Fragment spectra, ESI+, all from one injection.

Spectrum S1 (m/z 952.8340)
**MAJOR** 597.485 [C39H65O4+]; 655.564 [C43H75O4+]; 657.585
**MODERATE** 261.217; 625.513; 627.539; 629.545; 658.589; 935.808 [C61H107O6+]; 952.830 [C61H110NO6+ precursor]
**MINOR** 135.116 [C10H15+]; 187.146; 259.214; 303.302; 335.251; 395.342; 541.479 [C33H65O5+]; 623.506; 624.505; 657.734; 657.799; 917.779
Interpretation: [M+NH4]+ of TG 58:6, C61H106O6 (rule-based lipid annotation). RT = 10.8 min

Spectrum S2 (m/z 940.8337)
**MAJOR** 599.501 [C39H67O4+]; 613.522; 643.568; 923.803 [C60H107O6+]; 940.833 [C60H110NO6+ precursor]
**MODERATE** 261.219; 263.236 [C18H31O+]; 615.526; 627.541; 629.548 [C41H73O4+]; 641.556; 645.584
**MINOR** 59.061; 163.146; 165.151; 339.291; 381.331; 551.495; 585.471; 644.566; 752.586; 905.845
Interpretation: The ion is best explained as C60H110NO6+. RT = 10.9 min

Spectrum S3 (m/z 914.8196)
**MAJOR** 587.505 [C38H67O4+]; 599.503 [C39H67O4+]; 617.548 [C40H73O4+]; 619.568; 627.532 [C41H71O4+]; 897.792 [C58H105O6+]; 914.818 [C58H108NO6+ precursor]
**MODERATE** 121.101 [C9H13+]; 261.225; 317.259; 559.484; 573.486 [C37H65O4+]; 587.563 [C39H73NO2+•]; 588.510; 615.527; 628.549 [C37H74NO6+]; 629.569 [C38H77O6+]; 657.594
**MINOR** 133.104; 367.328; 618.540; 619.655
Interpretation: [M+NH4]+ of TG 55:4, C58H104O6 (rule-based lipid annotation). RT = 10.9 min

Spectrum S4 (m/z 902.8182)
**MAJOR** 575.505 [C37H67O4+]; 601.520 [C39H69O4+]; 603.537; 605.549 [C39H73O4+]; 629.551 [C41H73O4+]
**MODERATE** 607.561; 902.822 [C57H108NO6+ precursor]
**MINOR** 55.057; 57.068; 263.239; 341.305 [C21H41O3+]; 573.484 [C37H65O4+]; 576.512; 577.521; 602.526; 603.673; 604.521; 605.769; 606.548; 631.558; 867.789; 885.788 [C57H105O6+]
Interpretation: [M+NH4]+ of TG 54:3, C57H104O6 (rule-based lipid annotation). RT = 11.1 min

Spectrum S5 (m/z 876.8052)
**MAJOR** 575.502 [C37H67O4+]; 579.537; 603.534 [C39H71O4+]
**MODERATE** 263.238; 577.517 [C37H69O4+]
**MINOR** 81.069 [C6H9+]; 85.100 [C6H13+]; 123.123; 138.085; 141.133; 141.161; 239.235; 313.269; 341.302; 575.703; 576.507; 580.541; 580.632; 603.891; 604.535; 859.785; 876.812
Interpretation: Lipid: TG 52:2 (C55H102O6, [M+NH4]+). RT = 11.1 min

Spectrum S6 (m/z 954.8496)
**MAJOR** 627.534 [C41H71O4+]; 659.600
**MODERATE** 261.222 [C18H29O+]; 597.485 [C39H65O4+]; 599.505; 625.519 [C41H69O4+]; 629.552 [C41H73O4+]; 655.559; 657.574; 937.822 [C61H109O6+]; 954.846 [C61H112NO6+ precursor]
**MINOR** 69.067; 135.119; 233.217; 243.207; 525.457; 585.485; 627.757; 628.537; 631.563 [C41H75O4+]; 660.600; 938.821
Interpretation: Level 3: TG 58:5 | C61H108O6 | [M+NH4]+. RT = 11.2 min

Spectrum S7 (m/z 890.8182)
**MAJOR** 591.533 [C38H71O4+]
**MODERATE** 563.512; 603.536 [C39H71O4+]; 605.550 [C39H73O4+]; 617.555; 631.564 [C41H75O4+]; 890.810 [C56H108NO6+ precursor]
**MINOR** 95.084; 135.114; 185.132; 247.240; 564.519; 577.516 [C37H69O4+]; 589.518 [C38H69O4+]; 592.521; 593.545; 596.538; 603.679; 604.530 [C38H70NO4+]; 606.589; 618.552; 756.922
Interpretation: triacylglycerol; TG 53:2; C56H104O6; [M+NH4]+. RT = 11.2 min

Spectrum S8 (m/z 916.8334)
**MAJOR** 589.516 [C38H69O4+]; 617.553; 619.565 [C40H75O4+]; 629.549 [C41H73O4+]
**MODERATE** 575.497; 601.515; 603.531 [C39H71O4+]; 631.561; 899.807 [C58H107O6+]; 916.832 [C58H110NO6+ precursor]
**MINOR** 95.081; 121.100; 280.263; 327.288 [C20H39O3+]; 563.503; 587.517; 589.700; 590.523; 591.536 [C38H71O4+]; 615.536 [C40H71O4+]; 630.531; 643.565 [C42H75O4+]
Interpretation: triacylglycerol; TG 55:3; C58H106O6; [M+NH4]+. Sum composition; the individual chains are not resolved. RT = 11.2 min

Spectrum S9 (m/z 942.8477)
**MAJOR** 615.535 [C40H71O4+]; 629.548 [C41H73O4+]; 643.572; 645.581 [C42H77O4+]
**MODERATE** 59.061; 179.177; 587.497; 601.522; 617.548 [C40H73O4+]; 925.812
**MINOR** 109.099; 149.135; 245.224; 263.233; 367.311; 616.540; 645.897; 646.587; 657.571; 659.595 [C43H79O4+]; 874.784 [C55H104NO6+]; 907.799
Interpretation: The ion is best explained as C60H112NO6+. RT = 11.2 min

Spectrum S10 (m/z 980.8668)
**MAJOR** 595.472 [C39H63O4+]; 685.613 [C45H81O4+]; 980.864 [C63H114NO6+ precursor]
**MODERATE** 261.214; 317.244; 597.484 [C39H65O4+]; 683.600; 963.838 [C63H111O6+]
**MINOR** 135.121; 149.127; 161.129; 219.966; 311.234; 596.468 [C38H62NO4+]; 623.488; 625.500; 625.545; 655.569; 657.585; 683.647; 686.600; 687.617
Interpretation: triacylglycerol; TG 60:6; C63H110O6; [M+NH4]+. Only the total of carbons and double bonds is known. RT = 11.3 min

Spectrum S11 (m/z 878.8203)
**MAJOR** 577.523; 579.534 [C37H71O4+]; 605.552 [C39H73O4+]
**MINOR** 265.257; 551.502 [C35H67O4+]; 577.664 [C41H85+]; 577.741; 578.516; 580.533; 605.756; 606.545; 861.795
Interpretation: Lipid: TG 52:1 (C55H104O6, [M+NH4]+). RT = 11.3 min

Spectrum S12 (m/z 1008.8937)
**MAJOR** 69.045; 597.487 [C39H65O4+]; 625.521; 683.593 [C45H79O4+]; 713.646 [C47H85O4+]; 991.867 [C65H115O6+]; 1008.900 [C65H118NO6+ precursor]
**MODERATE** 45.047; 111.114; 173.129; 335.241 [C17H35O6+]; 579.479 [C39H63O3+]; 681.579 [C45H77O4+]; 685.618; 711.634; 788.802 [C56H102N+]; 973.851
**MINOR** 261.234; 317.255; 377.381; 713.796; 992.875
Interpretation: Precursor ion composition C65H118NO6+; no structure assigned. RT = 11.5 min

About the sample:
Species: Arabidopsis thaliana
Run details: genotype: transgenic line 133 (introduced gene); method: Q-TOF positive MS/MS
Project: Metabolomics Workbench ST000320 - GNPS - Single treatment gene impact on Arabidopsis metabolites
